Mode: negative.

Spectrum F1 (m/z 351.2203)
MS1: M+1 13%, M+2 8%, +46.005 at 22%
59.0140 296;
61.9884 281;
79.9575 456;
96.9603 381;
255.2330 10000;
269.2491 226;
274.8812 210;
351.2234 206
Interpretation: Composition C17H35O5S-; not identified further. Another ion of the same compound would help confirm this. RT 0.6 min. Collision energy 77.
Peak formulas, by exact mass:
255.2330 C16H31O2-
351.2234 C17H35O5S- (precursor)

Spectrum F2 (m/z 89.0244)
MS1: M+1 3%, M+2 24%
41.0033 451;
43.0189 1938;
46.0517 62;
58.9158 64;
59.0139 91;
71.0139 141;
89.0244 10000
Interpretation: Composition C3H5O3-; not identified further. RT 0.6 min. Collision energy 77.
Peak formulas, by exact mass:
41.0033 C2HO-
43.0189 C2H3O-
59.0139 C2H3O2-
71.0139 C3H3O2-
89.0244 C3H5O3- (precursor)

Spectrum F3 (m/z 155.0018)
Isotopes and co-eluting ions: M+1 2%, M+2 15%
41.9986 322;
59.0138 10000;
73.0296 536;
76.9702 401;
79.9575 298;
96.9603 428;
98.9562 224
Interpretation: C3H7O5S- fits the precursor and fragments; [M-H]- of C3H8O5S. Structure not assigned. RT 0.6 min. Collision energy 77.
Peak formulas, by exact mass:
59.0138 C2H3O2-
73.0296 C3H5O2-
76.9702 CHO2S-
96.9603 HO4S-

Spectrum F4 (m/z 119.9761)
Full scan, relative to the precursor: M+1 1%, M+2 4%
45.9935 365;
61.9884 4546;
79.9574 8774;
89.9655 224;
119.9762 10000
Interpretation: Composition C2H2NO3S-; not identified further. RT 0.8 min. Collision energy 77.

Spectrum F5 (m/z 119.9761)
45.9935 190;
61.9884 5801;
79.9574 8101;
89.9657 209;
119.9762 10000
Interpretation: Composition C2H2NO3S-; not identified further. RT 0.6 min. Collision energy 77.

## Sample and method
Sample origin: Mus musculus
Mass spectrometer: Thermo orbitrap exploris 240
Treatment: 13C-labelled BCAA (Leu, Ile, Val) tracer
Material: differentiated brown adipocytes
Time: 2 h
Genotype: control (empty vector)
Sample: chromatography: HILIC; ACQUITY UPLC BEH Amide (100 × 2.1mm, 1.7um); Cell
Study: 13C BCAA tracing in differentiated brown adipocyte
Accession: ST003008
